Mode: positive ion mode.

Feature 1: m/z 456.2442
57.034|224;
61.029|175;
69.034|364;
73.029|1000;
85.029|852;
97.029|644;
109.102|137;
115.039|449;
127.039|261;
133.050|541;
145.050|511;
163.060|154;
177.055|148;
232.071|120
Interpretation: Likely formula C19H34O11 ([M+NH4]+, ion C19H38NO11+). Class: Fatty Acyls. (p = 0.99). Energy setting: 27.5.
Peak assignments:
m/z 177.055 C10H9O3+
m/z 163.060 C6H11O5+
m/z 145.050 C6H9O4+
m/z 133.050 C5H9O4+
m/z 127.039 C6H7O3+
m/z 115.039 C5H7O3+
m/z 109.102 C8H13+
m/z 97.029 C5H5O2+
m/z 85.029 C4H5O2+
m/z 73.029 C3H5O2+
m/z 69.034 C4H5O+
m/z 61.029 C2H5O2+
m/z 57.034 C3H5O+
Possible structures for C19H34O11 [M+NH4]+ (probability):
CCCCCCCC(=O)OC1OC(COC2OCC(O)C(O)C2O)C(O)C(O)C1O (in silico) (0.21)
not listed (0.79)

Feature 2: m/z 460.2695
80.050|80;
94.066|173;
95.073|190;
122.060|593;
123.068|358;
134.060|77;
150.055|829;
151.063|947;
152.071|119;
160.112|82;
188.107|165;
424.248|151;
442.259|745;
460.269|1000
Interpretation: Ion formula C26H38NO6+; adduct and structure open. (p = 0.99). Energy setting: 27.5.
Peak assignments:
m/z 460.269 precursor
m/z 442.259 C26H36NO5+ (loss of H2O)
m/z 424.248 C26H34NO4+ (loss of 2 H2O)
m/z 188.107 C12H14NO+
m/z 160.112 C11H14N+
m/z 152.071 C8H10NO2+
m/z 151.063 C8H9NO2+•
m/z 150.055 C8H8NO2+
m/z 134.060 C8H8NO+
m/z 123.068 C7H9NO+•
m/z 122.060 C7H8NO+
m/z 94.066 C6H8N+
m/z 80.050 C5H6N+

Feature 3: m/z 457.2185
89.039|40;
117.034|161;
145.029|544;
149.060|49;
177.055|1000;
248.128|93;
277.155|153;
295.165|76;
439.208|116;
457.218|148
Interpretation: Formula C21H32N2O9 ([M+H]+), rings plus double bonds: 7. No structure assigned. Energy setting: 27.5.
Peak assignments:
m/z 457.218 precursor
m/z 439.208 C21H31N2O8+ (loss of H2O)
m/z 295.165 C15H23N2O4+ (loss of C6H10O5)
m/z 277.155 C15H21N2O3+ (loss of C6H12O6)
m/z 248.128 C14H18NO3+
m/z 177.055 C10H9O3+
m/z 149.060 C9H9O2+
m/z 145.029 C9H5O2+
m/z 117.034 C8H5O+
m/z 89.039 C7H5+

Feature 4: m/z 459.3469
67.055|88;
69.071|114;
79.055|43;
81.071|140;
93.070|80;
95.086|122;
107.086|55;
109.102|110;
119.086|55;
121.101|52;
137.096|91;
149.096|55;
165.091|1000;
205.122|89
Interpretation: Ion formula C29H47O4+; adduct and structure open. Class: Prenol lipids. (p = 1.00). Energy setting: 27.5.
Peak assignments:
m/z 205.122 C13H17O2+
m/z 165.091 C10H13O2+
m/z 149.096 C10H13O+
m/z 137.096 C9H13O+
m/z 121.101 C9H13+
m/z 119.086 C9H11+
m/z 109.102 C8H13+
m/z 107.086 C8H11+
m/z 95.086 C7H11+
m/z 93.070 C7H9+
m/z 81.071 C6H9+
m/z 79.055 C6H7+
m/z 69.071 C5H9+
m/z 67.055 C5H7+

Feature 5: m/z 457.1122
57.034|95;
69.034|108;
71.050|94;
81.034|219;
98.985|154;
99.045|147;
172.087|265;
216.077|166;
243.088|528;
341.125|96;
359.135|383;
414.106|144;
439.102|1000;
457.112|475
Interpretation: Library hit: flavin mononucleotide; C17H21N4O9P; [M+H]+; Cc1cc2nc3c(=O)[nH]c(=O)nc-3n(CC(O)C(O)C(O)COP(=O)(O)O)c2cc1C. Stereochemistry is not determined. Energy setting: 27.5.
Peak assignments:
m/z 457.112 precursor
m/z 439.102 C17H20N4O8P+ (loss of H2O)
m/z 414.106 C16H21N3O8P+ (loss of HNCO)
m/z 359.135 C17H19N4O5+ (loss of H3PO4)
m/z 216.077 C11H10N3O2+
m/z 172.087 C10H10N3+
m/z 99.045 C5H7O2+
m/z 98.985 H4O4P+
m/z 81.034 C5H5O+
m/z 71.050 C4H7O+
m/z 69.034 C4H5O+
m/z 57.034 C3H5O+

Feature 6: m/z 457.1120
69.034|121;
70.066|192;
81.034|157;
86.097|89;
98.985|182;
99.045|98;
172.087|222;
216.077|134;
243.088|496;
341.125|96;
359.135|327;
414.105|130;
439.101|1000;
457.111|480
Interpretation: [M+H]+ of C17H21N4O9P. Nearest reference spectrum flavin mononucleotide, Cc1cc2nc3c(=O)[nH]c(=O)nc-3n(CC(O)C(O)C(O)COP(=O)(O)O)c2cc1C; the fit is partial, so an isomer is as likely. Energy setting: 27.5.
Peak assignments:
m/z 457.111 precursor
m/z 439.101 C17H20N4O8P+ (loss of H2O)
m/z 414.105 C16H21N3O8P+ (loss of HNCO)
m/z 359.135 C17H19N4O5+ (loss of H3PO4)
m/z 243.088 C12H11N4O2+
m/z 216.077 C11H10N3O2+
m/z 172.087 C10H10N3+
m/z 99.045 C5H7O2+
m/z 81.034 C5H5O+
m/z 70.066 C4H8N+
m/z 69.034 C4H5O+

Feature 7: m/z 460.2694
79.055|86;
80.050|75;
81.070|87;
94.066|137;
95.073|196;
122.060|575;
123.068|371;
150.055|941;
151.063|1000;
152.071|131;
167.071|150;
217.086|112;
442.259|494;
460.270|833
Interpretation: Ion formula C26H38NO6+; adduct and structure open. (p = 0.99). Energy setting: 27.5.
Peak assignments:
m/z 460.270 precursor
m/z 442.259 C26H36NO5+ (loss of H2O)
m/z 217.086 C13H13O3+
m/z 167.071 C9H11O3+
m/z 152.071 C8H10NO2+
m/z 151.063 C8H9NO2+•
m/z 150.055 C8H8NO2+
m/z 123.068 C7H9NO+•
m/z 122.060 C7H8NO+
m/z 94.066 C6H8N+
m/z 81.070 C6H9+
m/z 80.050 C5H6N+
m/z 79.055 C6H7+

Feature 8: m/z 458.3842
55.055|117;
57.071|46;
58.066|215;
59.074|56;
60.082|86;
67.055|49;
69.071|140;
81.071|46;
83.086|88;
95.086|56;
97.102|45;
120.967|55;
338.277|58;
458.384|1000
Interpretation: Ion formula C26H52NO5+; adduct and structure open. (p = 0.95). Energy setting: 27.5.
Peak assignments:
m/z 458.384 precursor
m/z 97.102 C7H13+
m/z 95.086 C7H11+
m/z 83.086 C6H11+
m/z 81.071 C6H9+
m/z 69.071 C5H9+
m/z 67.055 C5H7+
m/z 60.082 C3H10N+
m/z 58.066 C3H8N+
m/z 57.071 C4H9+
m/z 55.055 C4H7+

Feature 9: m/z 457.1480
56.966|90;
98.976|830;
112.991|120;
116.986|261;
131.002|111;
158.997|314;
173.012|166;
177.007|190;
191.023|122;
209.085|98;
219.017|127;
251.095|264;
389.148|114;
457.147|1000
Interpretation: No confident match or formula. Energy setting: 27.5.

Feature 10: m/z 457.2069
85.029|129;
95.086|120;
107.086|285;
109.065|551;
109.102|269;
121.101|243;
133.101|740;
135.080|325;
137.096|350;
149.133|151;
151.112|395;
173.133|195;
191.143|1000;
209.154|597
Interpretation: Ion formula C22H33O10+; adduct and structure open. (p = 1.00). Energy setting: 27.5.
Peak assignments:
m/z 209.154 C13H21O2+
m/z 191.143 C13H19O+
m/z 173.133 C13H17+
m/z 151.112 C10H15O+
m/z 149.133 C11H17+
m/z 137.096 C9H13O+
m/z 135.080 C9H11O+
m/z 133.101 C10H13+
m/z 121.101 C9H13+
m/z 109.102 C8H13+
m/z 109.065 C7H9O+
m/z 107.086 C8H11+
m/z 95.086 C7H11+
m/z 85.029 C4H5O2+

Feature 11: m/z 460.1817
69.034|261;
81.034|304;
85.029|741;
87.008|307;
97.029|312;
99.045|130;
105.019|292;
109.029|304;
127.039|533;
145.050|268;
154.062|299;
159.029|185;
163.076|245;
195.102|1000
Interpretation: Likely formula C20H26O11 ([M+NH4]+, ion C20H30NO11+). (p = 1.00). Energy setting: 27.5.
Peak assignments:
m/z 195.102 C11H15O3+
m/z 163.076 C10H11O2+
m/z 159.029 C6H7O5+
m/z 154.062 C8H10O3+•
m/z 145.050 C6H9O4+
m/z 127.039 C6H7O3+
m/z 109.029 C6H5O2+
m/z 105.019 C3H5O4+
m/z 99.045 C5H7O2+
m/z 97.029 C5H5O2+
m/z 87.008 C3H3O3+
m/z 85.029 C4H5O2+
m/z 81.034 C5H5O+
m/z 69.034 C4H5O+
Possible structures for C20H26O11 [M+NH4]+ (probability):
C=CCc1cc(OC)c(OC2OC(COC(=O)CC(=O)O)C(O)C(O)C2O)c(OC)c1 (in silico) (0.11)
not listed (0.89)

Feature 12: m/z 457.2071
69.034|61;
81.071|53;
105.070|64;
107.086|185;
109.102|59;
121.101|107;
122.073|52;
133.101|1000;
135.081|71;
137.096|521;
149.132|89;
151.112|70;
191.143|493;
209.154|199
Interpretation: Ion formula C22H33O10+; adduct and structure open. (p = 1.00). Energy setting: 27.5.
Peak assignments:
m/z 209.154 C13H21O2+
m/z 191.143 C13H19O+
m/z 151.112 C10H15O+
m/z 149.132 C11H17+
m/z 137.096 C9H13O+
m/z 135.081 C9H11O+
m/z 133.101 C10H13+
m/z 121.101 C9H13+
m/z 109.102 C8H13+
m/z 107.086 C8H11+
m/z 105.070 C8H9+
m/z 81.071 C6H9+
m/z 69.034 C4H5O+

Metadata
Species named by the depositors: Sagittaria trifolia
Acquired on: Q Exactive
Dataset: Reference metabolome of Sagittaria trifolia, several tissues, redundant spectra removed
